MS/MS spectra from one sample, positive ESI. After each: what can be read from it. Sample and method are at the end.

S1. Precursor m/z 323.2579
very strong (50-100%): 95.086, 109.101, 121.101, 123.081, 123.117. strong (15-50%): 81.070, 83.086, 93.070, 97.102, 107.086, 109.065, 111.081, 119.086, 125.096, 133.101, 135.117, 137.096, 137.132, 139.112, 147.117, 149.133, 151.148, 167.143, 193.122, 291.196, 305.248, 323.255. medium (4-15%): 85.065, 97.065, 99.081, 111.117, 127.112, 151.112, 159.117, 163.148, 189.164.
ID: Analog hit: FA 18:2 | [M+H]+ | delta +42.0106 | +C2H2O. That gives C20H34O3 ([M+H]+). The scaffold is a hypothesis. Eluted at 10.7 min.
Peaks: 81.070: C6H9+; 83.086: C6H11+; 93.070: C7H9+; 95.086: C7H11+; 97.065: C6H9O+; 97.102: C7H13+; 99.081: C6H11O+; 107.086: C8H11+; 109.065: C7H9O+; 109.101: C8H13+; 111.081: C7H11O+; 111.117: C8H15+; 119.086: C9H11+; 123.117: C9H15+; 125.096: C8H13O+ (C12H22O2 lost); 127.112: C8H15O+ (C12H20O2 lost); 137.132: C10H17+ (C10H18O3 lost); 139.112: C9H15O+ (C11H20O2 lost); 147.117: C11H15+ (C9H20O3 lost); 149.133: C11H17+ (C9H18O3 lost); 151.112: C10H15O+ (C10H20O2 lost); 151.148: C11H19+ (C9H16O3 lost); 163.148: C12H19+ (C8H16O3 lost); 167.143: C11H19O+ (C9H16O2 lost); 189.164: C14H21+ (C6H14O3 lost); 193.122: C12H17O2+ (C8H18O lost); 305.248: C20H33O2+ (H2O lost)

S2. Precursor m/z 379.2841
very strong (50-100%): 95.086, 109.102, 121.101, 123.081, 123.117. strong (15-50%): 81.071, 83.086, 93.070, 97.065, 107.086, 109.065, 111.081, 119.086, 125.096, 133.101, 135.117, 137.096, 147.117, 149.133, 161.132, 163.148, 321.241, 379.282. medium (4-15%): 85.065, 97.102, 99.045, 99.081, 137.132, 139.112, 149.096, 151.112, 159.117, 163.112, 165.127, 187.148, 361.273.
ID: Composition C23H39O4+; not identified further. Confidence 1.00. Eluted at 10.7 min.
Peaks: 81.071: C6H9+; 83.086: C6H11+; 85.065: C5H9O+; 93.070: C7H9+; 95.086: C7H11+; 97.065: C6H9O+; 97.102: C7H13+; 99.045: C5H7O2+; 99.081: C6H11O+; 107.086: C8H11+; 109.065: C7H9O+; 109.102: C8H13+; 111.081: C7H11O+; 119.086: C9H11+; 123.117: C9H15+; 125.096: C8H13O+; 137.132: C10H17+; 139.112: C9H15O+; 147.117: C11H15+; 149.133: C11H17+; 151.112: C10H15O+; 159.117: C12H15+; 161.132: C12H17+; 163.112: C11H15O+; 163.148: C12H19+; 165.127: C11H17O+; 187.148: C14H19+ (C9H20O4 lost); 379.282: precursor

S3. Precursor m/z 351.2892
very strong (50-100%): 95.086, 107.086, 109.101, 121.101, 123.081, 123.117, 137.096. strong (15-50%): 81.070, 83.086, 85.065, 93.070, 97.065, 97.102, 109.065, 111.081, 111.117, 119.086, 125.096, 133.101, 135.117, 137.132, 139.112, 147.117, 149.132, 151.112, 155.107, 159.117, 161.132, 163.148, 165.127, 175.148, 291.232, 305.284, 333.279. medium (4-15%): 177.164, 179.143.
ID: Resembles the [M+H]+ spectrum of FA 20:2 (m/z 309.2788); the precursor differs by +C2H2O. That gives C22H38O3 ([M+H]+). The scaffold is a hypothesis. Eluted at 10.7 min.
Peaks: 81.070: C6H9+; 83.086: C6H11+; 85.065: C5H9O+; 93.070: C7H9+; 95.086: C7H11+; 97.065: C6H9O+; 97.102: C7H13+; 107.086: C8H11+; 109.065: C7H9O+; 109.101: C8H13+; 111.081: C7H11O+; 111.117: C8H15+; 119.086: C9H11+; 123.117: C9H15+; 125.096: C8H13O+; 137.132: C10H17+; 139.112: C9H15O+; 147.117: C11H15+; 149.132: C11H17+; 151.112: C10H15O+; 161.132: C12H17+ (C10H22O3 lost); 163.148: C12H19+ (C10H20O3 lost); 165.127: C11H17O+ (C11H22O2 lost); 175.148: C13H19+ (C9H20O3 lost); 177.164: C13H21+ (C9H18O3 lost); 179.143: C12H19O+ (C10H20O2 lost); 333.279: C22H37O2+ (H2O lost)

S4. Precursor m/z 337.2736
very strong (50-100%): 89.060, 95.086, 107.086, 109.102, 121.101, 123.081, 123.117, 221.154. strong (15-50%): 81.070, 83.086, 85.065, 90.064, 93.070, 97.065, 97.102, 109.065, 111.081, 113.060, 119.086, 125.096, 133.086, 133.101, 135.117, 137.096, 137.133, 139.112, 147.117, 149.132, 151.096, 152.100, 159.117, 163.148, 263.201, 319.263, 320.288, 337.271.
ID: Composition C21H37O3+; not identified further. Confidence 0.98. Eluted at 10.8 min.
Peaks: 81.070: C6H9+; 83.086: C6H11+; 85.065: C5H9O+; 93.070: C7H9+; 95.086: C7H11+; 97.065: C6H9O+; 97.102: C7H13+; 107.086: C8H11+; 109.065: C7H9O+; 109.102: C8H13+; 111.081: C7H11O+; 113.060: C6H9O2+; 119.086: C9H11+; 123.117: C9H15+; 125.096: C8H13O+; 137.133: C10H17+; 139.112: C9H15O+ (C12H22O2 lost); 147.117: C11H15+ (C10H22O3 lost); 149.132: C11H17+ (C10H20O3 lost); 159.117: C12H15+ (C9H22O3 lost); 163.148: C12H19+ (C9H18O3 lost); 221.154: C14H21O2+ (C7H16O lost); 263.201: C17H27O2+ (C4H10O lost); 319.263: C21H35O2+ (H2O lost); 337.271: precursor

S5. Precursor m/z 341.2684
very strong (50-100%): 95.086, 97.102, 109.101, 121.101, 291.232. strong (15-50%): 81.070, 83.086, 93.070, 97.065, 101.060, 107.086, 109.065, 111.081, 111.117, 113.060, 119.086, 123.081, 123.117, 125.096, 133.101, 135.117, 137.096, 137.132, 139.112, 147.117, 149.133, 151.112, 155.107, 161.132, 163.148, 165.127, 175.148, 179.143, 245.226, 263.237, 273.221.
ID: Ion C20H37O4+, likely [M+H]+ of C20H36O4; structure open. Confidence 0.85. Eluted at 10.7 min.
Peaks: 81.070: C6H9+; 83.086: C6H11+; 93.070: C7H9+; 95.086: C7H11+; 97.065: C6H9O+; 97.102: C7H13+; 101.060: C5H9O2+; 107.086: C8H11+; 109.065: C7H9O+; 109.101: C8H13+; 111.081: C7H11O+; 111.117: C8H15+; 113.060: C6H9O2+; 119.086: C9H11+; 123.117: C9H15+; 125.096: C8H13O+; 137.132: C10H17+; 139.112: C9H15O+; 147.117: C11H15+ (C9H22O4 lost); 149.133: C11H17+ (C9H20O4 lost); 151.112: C10H15O+ (C10H22O3 lost); 155.107: C9H15O2+ (C11H22O2 lost); 161.132: C12H17+ (C8H20O4 lost); 163.148: C12H19+ (C8H18O4 lost); 165.127: C11H17O+ (C9H20O3 lost); 175.148: C13H19+ (C7H18O4 lost); 179.143: C12H19O+ (C8H18O3 lost); 245.226: C18H29+ (C2H8O4 lost); 263.237: C18H31O+ (C2H6O3 lost); 291.232: C19H31O2+ (CH6O2 lost)

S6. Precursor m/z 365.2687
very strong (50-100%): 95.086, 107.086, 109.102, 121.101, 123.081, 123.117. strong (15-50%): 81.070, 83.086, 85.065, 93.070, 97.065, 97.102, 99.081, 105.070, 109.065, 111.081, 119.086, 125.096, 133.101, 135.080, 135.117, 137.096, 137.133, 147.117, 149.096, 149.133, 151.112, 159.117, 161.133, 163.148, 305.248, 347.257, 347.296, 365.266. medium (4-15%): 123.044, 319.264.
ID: Composition C22H37O4+; not identified further. Confidence 1.00. Eluted at 10.8 min.
Peaks: 81.070: C6H9+; 83.086: C6H11+; 85.065: C5H9O+; 93.070: C7H9+; 95.086: C7H11+; 97.065: C6H9O+; 97.102: C7H13+; 99.081: C6H11O+; 105.070: C8H9+; 107.086: C8H11+; 109.065: C7H9O+; 109.102: C8H13+; 111.081: C7H11O+; 119.086: C9H11+; 123.044: C7H7O2+; 123.117: C9H15+; 125.096: C8H13O+; 137.133: C10H17+; 147.117: C11H15+; 149.133: C11H17+; 151.112: C10H15O+; 159.117: C12H15+; 161.133: C12H17+; 163.148: C12H19+; 305.248: C20H33O2+ (C2H4O2 lost); 319.264: C21H35O2+ (CH2O2 lost); 365.266: precursor

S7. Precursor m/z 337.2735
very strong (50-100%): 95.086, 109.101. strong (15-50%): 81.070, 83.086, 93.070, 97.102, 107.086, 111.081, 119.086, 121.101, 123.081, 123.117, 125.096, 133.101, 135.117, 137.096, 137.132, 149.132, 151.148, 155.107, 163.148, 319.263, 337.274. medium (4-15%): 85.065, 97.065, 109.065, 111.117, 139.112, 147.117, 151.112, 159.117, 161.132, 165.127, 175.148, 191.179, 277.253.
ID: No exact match. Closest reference: MG 16:1 ([M+H-H2O]+ 311.2581), shifted by +26.0157 (+C2H2). Ion formula C21H37O3+. Likely change: C2H2 more (two carbons and a double bond). The formula is firmer than the structure. Eluted at 10.7 min.
Peaks: 81.070: C6H9+; 83.086: C6H11+; 85.065: C5H9O+; 93.070: C7H9+; 95.086: C7H11+; 97.065: C6H9O+; 97.102: C7H13+; 107.086: C8H11+; 109.065: C7H9O+; 109.101: C8H13+; 111.081: C7H11O+; 111.117: C8H15+; 119.086: C9H11+; 123.117: C9H15+; 125.096: C8H13O+; 137.132: C10H17+; 139.112: C9H15O+ (C12H22O2 lost); 147.117: C11H15+ (C10H22O3 lost); 149.132: C11H17+ (C10H20O3 lost); 151.112: C10H15O+ (C11H22O2 lost); 151.148: C11H19+ (C10H18O3 lost); 155.107: C9H15O2+ (C12H22O lost); 161.132: C12H17+ (C9H20O3 lost); 163.148: C12H19+ (C9H18O3 lost); 165.127: C11H17O+ (C10H20O2 lost); 175.148: C13H19+ (C8H18O3 lost); 337.274: precursor

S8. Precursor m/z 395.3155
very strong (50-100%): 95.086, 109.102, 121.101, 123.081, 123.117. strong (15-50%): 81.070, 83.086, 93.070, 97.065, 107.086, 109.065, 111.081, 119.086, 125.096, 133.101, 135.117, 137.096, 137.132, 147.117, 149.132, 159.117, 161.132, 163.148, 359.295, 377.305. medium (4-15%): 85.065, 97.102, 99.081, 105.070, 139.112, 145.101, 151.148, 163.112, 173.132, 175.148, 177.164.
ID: Composition C24H43O4+; not identified further. Confidence 0.98. Eluted at 10.7 min.
Peaks: 81.070: C6H9+; 83.086: C6H11+; 85.065: C5H9O+; 93.070: C7H9+; 95.086: C7H11+; 97.065: C6H9O+; 97.102: C7H13+; 99.081: C6H11O+; 105.070: C8H9+; 107.086: C8H11+; 109.065: C7H9O+; 109.102: C8H13+; 111.081: C7H11O+; 119.086: C9H11+; 123.117: C9H15+; 125.096: C8H13O+; 137.132: C10H17+; 139.112: C9H15O+; 145.101: C11H13+; 147.117: C11H15+; 149.132: C11H17+; 151.148: C11H19+; 159.117: C12H15+; 161.132: C12H17+; 163.112: C11H15O+; 163.148: C12H19+; 173.132: C13H17+; 175.148: C13H19+; 177.164: C13H21+; 359.295: C24H39O2+ (2 H2O lost); 377.305: C24H41O3+ (H2O lost)

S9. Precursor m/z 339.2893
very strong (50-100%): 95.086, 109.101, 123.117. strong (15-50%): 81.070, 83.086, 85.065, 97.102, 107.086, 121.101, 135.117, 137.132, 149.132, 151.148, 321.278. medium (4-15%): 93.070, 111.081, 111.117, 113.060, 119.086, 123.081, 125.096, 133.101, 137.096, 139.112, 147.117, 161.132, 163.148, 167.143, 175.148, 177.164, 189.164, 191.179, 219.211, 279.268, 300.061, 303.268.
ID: Composition C21H39O3+; not identified further. Confidence 0.99. Eluted at 10.8 min.
Peaks: 81.070: C6H9+; 83.086: C6H11+; 85.065: C5H9O+; 93.070: C7H9+; 95.086: C7H11+; 97.102: C7H13+; 107.086: C8H11+; 109.101: C8H13+; 111.081: C7H11O+; 111.117: C8H15+; 113.060: C6H9O2+; 119.086: C9H11+; 123.117: C9H15+; 125.096: C8H13O+; 137.132: C10H17+; 139.112: C9H15O+; 147.117: C11H15+ (C10H24O3 lost); 149.132: C11H17+ (C10H22O3 lost); 151.148: C11H19+ (C10H20O3 lost); 161.132: C12H17+ (C9H22O3 lost); 163.148: C12H19+ (C9H20O3 lost); 167.143: C11H19O+ (C10H20O2 lost); 175.148: C13H19+ (C8H20O3 lost); 177.164: C13H21+ (C8H18O3 lost); 191.179: C14H23+ (C7H16O3 lost); 219.211: C16H27+ (C5H12O3 lost)

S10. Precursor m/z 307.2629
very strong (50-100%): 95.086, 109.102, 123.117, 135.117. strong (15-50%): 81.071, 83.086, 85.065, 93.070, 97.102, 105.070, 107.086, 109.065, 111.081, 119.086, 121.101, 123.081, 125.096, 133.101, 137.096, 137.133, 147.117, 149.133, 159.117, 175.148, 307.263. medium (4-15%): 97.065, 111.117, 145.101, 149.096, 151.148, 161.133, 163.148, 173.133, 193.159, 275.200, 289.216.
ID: Composition C20H35O2+; not identified further. Confidence 1.00. Eluted at 10.7 min.
Peaks: 81.071: C6H9+; 83.086: C6H11+; 85.065: C5H9O+; 93.070: C7H9+; 95.086: C7H11+; 97.065: C6H9O+; 97.102: C7H13+; 105.070: C8H9+; 107.086: C8H11+; 109.065: C7H9O+ (C13H26O lost); 109.102: C8H13+ (C12H22O2 lost); 111.081: C7H11O+ (C13H24O lost); 111.117: C8H15+ (C12H20O2 lost); 119.086: C9H11+ (C11H24O2 lost); 123.117: C9H15+ (C11H20O2 lost); 125.096: C8H13O+ (C12H22O lost); 137.133: C10H17+ (C10H18O2 lost); 145.101: C11H13+ (C9H22O2 lost); 147.117: C11H15+ (C9H20O2 lost); 149.133: C11H17+ (C9H18O2 lost); 151.148: C11H19+ (C9H16O2 lost); 159.117: C12H15+ (C8H20O2 lost); 161.133: C12H17+ (C8H18O2 lost); 163.148: C12H19+ (C8H16O2 lost); 175.148: C13H19+ (C7H16O2 lost); 193.159: C13H21O+ (C7H14O lost); 307.263: precursor

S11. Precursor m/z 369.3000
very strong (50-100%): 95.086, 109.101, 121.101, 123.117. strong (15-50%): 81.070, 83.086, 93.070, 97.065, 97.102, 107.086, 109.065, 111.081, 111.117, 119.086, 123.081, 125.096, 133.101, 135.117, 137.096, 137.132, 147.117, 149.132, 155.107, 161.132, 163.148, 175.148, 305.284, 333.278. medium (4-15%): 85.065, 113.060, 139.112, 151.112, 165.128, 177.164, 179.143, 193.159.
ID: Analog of FA 18:2; mass difference +88.0524, +C4H8O2. Likely C22H40O4, observed as [M+H]+. The formula is firmer than the structure. Eluted at 10.7 min.
Peaks: 81.070: C6H9+; 83.086: C6H11+; 93.070: C7H9+; 95.086: C7H11+; 97.065: C6H9O+; 97.102: C7H13+; 107.086: C8H11+; 109.101: C8H13+; 111.081: C7H11O+; 111.117: C8H15+; 119.086: C9H11+; 123.117: C9H15+; 125.096: C8H13O+; 137.132: C10H17+; 139.112: C9H15O+; 147.117: C11H15+; 149.132: C11H17+; 151.112: C10H15O+; 155.107: C9H15O2+; 161.132: C12H17+; 163.148: C12H19+; 165.128: C11H17O+; 175.148: C13H19+ (C9H22O4 lost); 179.143: C12H19O+ (C10H22O3 lost); 193.159: C13H21O+ (C9H20O3 lost)

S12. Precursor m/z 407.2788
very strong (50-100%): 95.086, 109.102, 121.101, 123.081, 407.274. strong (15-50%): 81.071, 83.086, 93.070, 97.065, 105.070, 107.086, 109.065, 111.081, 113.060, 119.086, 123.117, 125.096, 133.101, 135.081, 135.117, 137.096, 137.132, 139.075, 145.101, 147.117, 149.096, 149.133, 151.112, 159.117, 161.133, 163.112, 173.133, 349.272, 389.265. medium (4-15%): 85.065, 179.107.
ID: No confident match or formula. Eluted at 10.7 min.

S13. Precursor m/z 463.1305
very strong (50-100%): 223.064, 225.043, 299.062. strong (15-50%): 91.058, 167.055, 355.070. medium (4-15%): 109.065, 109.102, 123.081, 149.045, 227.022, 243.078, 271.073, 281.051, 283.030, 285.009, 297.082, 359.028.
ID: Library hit: CC1CN(c2ccc(OC(F)(F)F)cc2)CC(C)N1S(=O)(=O)c1cccc2c1CC(C(=O)O)C2; C23H25F3N2O5S; [M+H-2H2O]+. Stereochemistry is not determined. Eluted at 10.8 min.
Peaks: 91.058: C4H11S+; 281.051: C16H11NO2S+•; 283.030: C15H9NO3S+•; 297.082: C20H10FN2+ (C3H12F2O3S lost); 299.062: C16H13NO3S+•; 355.070: C19H10F3N2O2+ (C4H12OS lost)

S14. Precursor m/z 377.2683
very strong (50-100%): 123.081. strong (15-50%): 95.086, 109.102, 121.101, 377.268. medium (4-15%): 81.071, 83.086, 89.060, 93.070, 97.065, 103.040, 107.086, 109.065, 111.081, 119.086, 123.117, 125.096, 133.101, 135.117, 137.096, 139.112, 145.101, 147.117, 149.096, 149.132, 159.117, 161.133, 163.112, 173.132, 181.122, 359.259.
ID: Tentative composition C23H37O4+. Confidence 0.76. Eluted at 10.7 min.
Peaks: 81.071: C6H9+; 83.086: C6H11+; 93.070: C7H9+; 95.086: C7H11+; 97.065: C6H9O+; 103.040: C4H7O3+; 107.086: C8H11+; 109.065: C7H9O+; 109.102: C8H13+; 111.081: C7H11O+; 119.086: C9H11+; 123.117: C9H15+; 125.096: C8H13O+; 139.112: C9H15O+; 145.101: C11H13+; 147.117: C11H15+; 149.132: C11H17+; 159.117: C12H15+; 161.133: C12H17+; 163.112: C11H15O+; 173.132: C13H17+; 181.122: C11H17O2+ (C12H20O2 lost); 359.259: C23H35O3+ (H2O lost); 377.268: precursor

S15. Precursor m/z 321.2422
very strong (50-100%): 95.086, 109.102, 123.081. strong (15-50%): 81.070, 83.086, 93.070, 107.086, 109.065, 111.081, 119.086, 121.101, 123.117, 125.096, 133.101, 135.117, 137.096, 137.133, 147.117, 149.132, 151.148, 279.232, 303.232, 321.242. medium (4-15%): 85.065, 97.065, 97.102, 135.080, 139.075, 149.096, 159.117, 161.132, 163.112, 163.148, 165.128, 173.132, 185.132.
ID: Composition C20H33O3+; not identified further. Confidence 1.00. Eluted at 10.7 min.
Peaks: 81.070: C6H9+; 83.086: C6H11+; 85.065: C5H9O+; 93.070: C7H9+; 95.086: C7H11+; 97.065: C6H9O+; 97.102: C7H13+; 107.086: C8H11+; 109.065: C7H9O+; 109.102: C8H13+; 111.081: C7H11O+; 119.086: C9H11+; 123.117: C9H15+ (C11H18O3 lost); 125.096: C8H13O+ (C12H20O2 lost); 137.133: C10H17+ (C10H16O3 lost); 139.075: C8H11O2+ (C12H22O lost); 147.117: C11H15+ (C9H18O3 lost); 149.132: C11H17+ (C9H16O3 lost); 151.148: C11H19+ (C9H14O3 lost); 159.117: C12H15+ (C8H18O3 lost); 161.132: C12H17+ (C8H16O3 lost); 163.112: C11H15O+ (C9H18O2 lost); 163.148: C12H19+ (C8H14O3 lost); 165.128: C11H17O+ (C9H16O2 lost); 173.132: C13H17+ (C7H16O3 lost); 279.232: C18H31O2+ (C2H2O lost); 303.232: C20H31O2+ (H2O lost); 321.242: precursor

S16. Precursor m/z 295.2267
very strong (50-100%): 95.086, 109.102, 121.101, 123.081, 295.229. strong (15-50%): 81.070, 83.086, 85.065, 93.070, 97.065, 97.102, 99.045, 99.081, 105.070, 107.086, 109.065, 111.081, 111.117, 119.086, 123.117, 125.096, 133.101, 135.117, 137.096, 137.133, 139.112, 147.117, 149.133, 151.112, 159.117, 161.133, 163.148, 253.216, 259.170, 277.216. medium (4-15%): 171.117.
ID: [M+H]+ of C18H30O3. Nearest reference: FA 18:3;O; the fit is partial. Eluted at 10.7 min.
Peaks: 81.070: C6H9+; 83.086: C6H11+; 93.070: C7H9+; 95.086: C7H11+; 97.065: C6H9O+ (C12H22O2 lost); 97.102: C7H13+ (C11H18O3 lost); 99.081: C6H11O+ (C12H20O2 lost); 105.070: C8H9+ (C10H22O3 lost); 107.086: C8H11+ (C10H20O3 lost); 109.102: C8H13+ (C10H18O3 lost); 111.081: C7H11O+ (C11H20O2 lost); 119.086: C9H11+ (C9H20O3 lost); 123.117: C9H15+ (C9H16O3 lost); 139.112: C9H15O+ (C9H16O2 lost); 147.117: C11H15+ (C7H16O3 lost); 149.133: C11H17+ (C7H14O3 lost); 151.112: C10H15O+ (C8H16O2 lost); 159.117: C12H15+ (C6H16O3 lost); 161.133: C12H17+ (C6H14O3 lost); 163.148: C12H19+ (C6H12O3 lost); 277.216: C18H29O2+ (H2O lost); 295.229: precursor

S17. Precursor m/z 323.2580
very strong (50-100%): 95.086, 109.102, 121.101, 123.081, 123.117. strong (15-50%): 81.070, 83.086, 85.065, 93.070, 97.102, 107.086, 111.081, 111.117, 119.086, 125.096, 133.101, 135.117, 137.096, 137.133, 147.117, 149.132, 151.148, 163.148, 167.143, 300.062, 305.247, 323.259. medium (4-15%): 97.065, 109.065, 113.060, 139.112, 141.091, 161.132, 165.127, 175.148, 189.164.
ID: Level 3: related to FA 18:2, with +C2H2O (+42.0106 Da). Formula C20H34O3, [M+H]+. The scaffold is a hypothesis. Eluted at 10.8 min.
Peaks: 81.070: C6H9+; 83.086: C6H11+; 93.070: C7H9+; 95.086: C7H11+; 97.065: C6H9O+; 97.102: C7H13+; 107.086: C8H11+; 109.065: C7H9O+; 109.102: C8H13+; 111.081: C7H11O+; 111.117: C8H15+; 119.086: C9H11+; 123.117: C9H15+; 125.096: C8H13O+ (C12H22O2 lost); 137.133: C10H17+ (C10H18O3 lost); 139.112: C9H15O+ (C11H20O2 lost); 141.091: C8H13O2+ (C12H22O lost); 147.117: C11H15+ (C9H20O3 lost); 149.132: C11H17+ (C9H18O3 lost); 151.148: C11H19+ (C9H16O3 lost); 161.132: C12H17+ (C8H18O3 lost); 163.148: C12H19+ (C8H16O3 lost); 165.127: C11H17O+ (C9H18O2 lost); 167.143: C11H19O+ (C9H16O2 lost); 175.148: C13H19+ (C7H16O3 lost); 189.164: C14H21+ (C6H14O3 lost); 323.259: precursor

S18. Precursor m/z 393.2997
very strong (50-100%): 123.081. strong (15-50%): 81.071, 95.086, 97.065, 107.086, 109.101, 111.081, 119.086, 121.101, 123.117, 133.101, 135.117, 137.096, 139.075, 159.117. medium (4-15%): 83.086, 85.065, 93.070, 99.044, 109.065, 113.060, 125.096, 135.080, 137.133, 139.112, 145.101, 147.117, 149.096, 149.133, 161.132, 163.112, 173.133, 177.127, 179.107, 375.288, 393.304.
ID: Composition C24H41O4+; not identified further. Confidence 0.99. Eluted at 10.8 min.
Peaks: 81.071: C6H9+; 83.086: C6H11+; 85.065: C5H9O+; 93.070: C7H9+; 95.086: C7H11+; 97.065: C6H9O+; 99.044: C5H7O2+; 107.086: C8H11+; 109.065: C7H9O+; 109.101: C8H13+; 111.081: C7H11O+; 113.060: C6H9O2+; 119.086: C9H11+; 123.117: C9H15+; 125.096: C8H13O+; 137.133: C10H17+; 139.075: C8H11O2+; 139.112: C9H15O+; 145.101: C11H13+; 147.117: C11H15+; 149.133: C11H17+; 159.117: C12H15+; 161.132: C12H17+; 163.112: C11H15O+; 173.133: C13H17+; 177.127: C12H17O+; 179.107: C11H15O2+; 393.304: precursor

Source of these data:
Source given for the study: environmental samples
Instrument: Q Exactive
Material: seawater dissolved organic matter
Extract: PPL solid-phase extraction
Project: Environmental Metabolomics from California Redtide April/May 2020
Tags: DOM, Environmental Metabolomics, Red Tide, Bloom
